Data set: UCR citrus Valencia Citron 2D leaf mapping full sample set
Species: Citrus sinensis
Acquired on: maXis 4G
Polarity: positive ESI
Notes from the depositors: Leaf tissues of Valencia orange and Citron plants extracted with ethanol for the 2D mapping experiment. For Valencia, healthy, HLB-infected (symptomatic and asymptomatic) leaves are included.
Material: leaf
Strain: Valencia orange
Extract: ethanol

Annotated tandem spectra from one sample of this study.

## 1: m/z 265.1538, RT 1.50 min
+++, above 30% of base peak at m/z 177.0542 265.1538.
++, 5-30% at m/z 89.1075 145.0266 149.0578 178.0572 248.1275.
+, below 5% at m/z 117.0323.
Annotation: C14H20N2O3, seen as [M+H]+; assigned to Feruloylputrescine, COc1cc(C=CC(=O)NCCCCN)ccc1O. Class: Cinnamic acids and derivatives.
Structure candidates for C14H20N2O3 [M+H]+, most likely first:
- Feruloylputrescine, COc1cc(C=CC(=O)NCCCCN)ccc1O, p=0.99
- other, p=0.01
Assigned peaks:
- 89.1075 = C4H13N2+ loss of C10H8O3
- 177.0542 = C10H9O3+ feruloyl acylium
- 248.1275 = C14H18NO3+ loss of NH3
- 265.1538 = precursor

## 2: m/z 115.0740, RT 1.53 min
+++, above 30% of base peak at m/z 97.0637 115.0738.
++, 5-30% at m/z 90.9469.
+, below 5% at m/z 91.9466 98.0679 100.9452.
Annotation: Ion C6H11O2+, likely [M+H]+ of C6H10O2; structure open.
Structure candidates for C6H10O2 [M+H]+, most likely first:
- Hexane-2,5-dione, CC(=O)CCC(C)=O, p=0.18
- 5-Hexanolide, CC1CCCC(=O)O1, p=0.04
- Gamma-Caprolactone, CCC1CCC(=O)O1, p=0.03
- other, p=0.75
Assigned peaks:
- 97.0637 = C6H9O+ loss of H2O
- 115.0738 = precursor

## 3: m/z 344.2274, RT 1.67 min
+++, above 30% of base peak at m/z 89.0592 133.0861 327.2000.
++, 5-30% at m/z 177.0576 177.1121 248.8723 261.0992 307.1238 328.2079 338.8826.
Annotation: C14H30O8, seen as [M+NH4]+; assigned to heptaethylene glycol, OCCOCCOCCOCCOCCOCCOCCO. Class: Organooxygen compounds.
Structure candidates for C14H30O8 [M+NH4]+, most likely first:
- heptaethylene glycol, OCCOCCOCCOCCOCCOCCOCCO, p=0.91
- other, p=0.09
Assigned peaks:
- 89.0592 = C4H9O2+
- 133.0861 = C6H13O3+
- 177.1121 = C8H17O4+ loss of C6H17NO4
- 327.2000 = C14H31O8+ loss of NH3

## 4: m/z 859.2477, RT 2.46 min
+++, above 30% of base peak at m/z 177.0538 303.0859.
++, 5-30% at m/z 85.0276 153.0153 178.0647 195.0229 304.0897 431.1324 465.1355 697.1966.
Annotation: Ion C37H47O23+, likely [M+H]+ of C37H46O23; structure open.
Assigned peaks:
- 85.0276 = C4H5O2+
- 177.0538 = C10H9O3+
- 303.0859 = C16H15O6+
- 431.1324 = C22H23O9+
- 697.1966 = C31H37O18+ loss of C6H10O5

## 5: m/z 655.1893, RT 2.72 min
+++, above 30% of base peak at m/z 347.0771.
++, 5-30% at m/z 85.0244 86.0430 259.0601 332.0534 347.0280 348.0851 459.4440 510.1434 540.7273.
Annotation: Ion formula C29H35O17+; adduct and structure open. Class: Flavonoids.
Assigned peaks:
- 259.0601 = C14H11O5+
- 347.0771 = C17H15O8+

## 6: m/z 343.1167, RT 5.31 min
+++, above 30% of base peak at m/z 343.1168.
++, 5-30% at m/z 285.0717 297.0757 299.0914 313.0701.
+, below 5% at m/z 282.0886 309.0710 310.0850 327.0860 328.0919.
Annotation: Scutellarein tetramethyl ether, COc1ccc(-c2cc(=O)c3c(OC)c(OC)c(OC)cc3o2)cc1 or a close isomer (C19H18O6, [M+H]+). Class: Flavonoids.
Structure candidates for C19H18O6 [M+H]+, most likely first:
- Scutellarein tetramethyl ether, COc1ccc(-c2cc(=O)c3c(OC)c(OC)c(OC)cc3o2)cc1, p=0.40
- 2-(4-hydroxy-3-methylphenyl)-5,6,7-trimethoxychromen-4-one, COc1cc2oc(-c3ccc(O)c(C)c3)cc(=O)c2c(OC)c1OC, p=0.03
- other, p=0.57
Assigned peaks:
- 297.0757 = C17H13O5+ loss of C2H6O
- 299.0914 = C17H15O5+ loss of C2H4O
- 313.0701 = C17H13O6+ loss of C2H6
- 327.0860 = C18H15O6+ loss of CH4
- 343.1168 = precursor

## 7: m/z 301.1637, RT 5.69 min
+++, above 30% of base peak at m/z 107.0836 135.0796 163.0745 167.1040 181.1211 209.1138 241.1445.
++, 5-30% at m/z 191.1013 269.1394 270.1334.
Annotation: Ion C15H25O6+, likely [M+H]+ of C15H24O6; structure open.
Assigned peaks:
- 135.0796 = C9H11O+ loss of C6H14O5
- 163.0745 = C10H11O2+ loss of C5H14O4
- 181.1211 = C11H17O2+ loss of C4H8O4
- 241.1445 = C13H21O4+ loss of C2H4O2
- 269.1394 = C14H21O5+ loss of CH4O

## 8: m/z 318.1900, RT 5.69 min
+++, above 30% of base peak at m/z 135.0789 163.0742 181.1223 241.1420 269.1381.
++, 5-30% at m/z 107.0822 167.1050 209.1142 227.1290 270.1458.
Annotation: Ion C15H28NO6+, likely [M+NH4]+ of C15H24O6; structure open.
Assigned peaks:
- 135.0789 = C9H11O+ loss of C6H17NO5
- 163.0742 = C10H11O2+ loss of C5H17NO4
- 167.1050 = C10H15O2+ loss of C5H13NO4
- 181.1223 = C11H17O2+ loss of C4H11NO4
- 241.1420 = C13H21O4+ loss of C2H7NO2
- 269.1381 = C14H21O5+ loss of CH7NO

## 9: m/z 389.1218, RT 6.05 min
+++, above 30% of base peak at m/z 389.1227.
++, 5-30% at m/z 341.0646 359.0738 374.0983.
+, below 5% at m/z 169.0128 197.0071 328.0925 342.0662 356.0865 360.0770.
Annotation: 5-Demethylnobiletin, COc1ccc(-c2cc(=O)c3c(O)c(OC)c(OC)c(OC)c3o2)cc1OC or a close isomer (C20H20O8, [M+H]+). Class: Flavonoids.
Structure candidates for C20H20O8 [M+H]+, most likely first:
- 5-Demethylnobiletin, COc1ccc(-c2cc(=O)c3c(O)c(OC)c(OC)c(OC)c3o2)cc1OC, p=0.47
- UNII-8YB4C23QVN, COc1ccc(-c2cc(=O)c3c(OC)c(OC)c(O)c(OC)c3o2)cc1OC, p=0.07
- other, p=0.46
Assigned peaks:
- 169.0128 = C7H5O5+
- 197.0071 = C8H5O6+ loss of C12H16O2
- 341.0646 = C18H13O7+ loss of C2H8O
- 359.0738 = C18H15O8+ loss of C2H6
- 389.1227 = precursor

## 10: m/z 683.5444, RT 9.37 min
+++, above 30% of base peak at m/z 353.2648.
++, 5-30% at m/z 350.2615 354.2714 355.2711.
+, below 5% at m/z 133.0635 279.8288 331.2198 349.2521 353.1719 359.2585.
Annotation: Ion formula C38H76NaO8+; adduct and structure open.

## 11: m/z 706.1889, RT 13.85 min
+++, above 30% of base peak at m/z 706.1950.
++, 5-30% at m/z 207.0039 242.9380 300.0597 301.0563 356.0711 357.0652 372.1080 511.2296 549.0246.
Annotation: Formula only (level 4): ion C31H36ClF3NO12+; adduct uncertain.
Assigned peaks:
- 242.9380 = CH4ClO12+
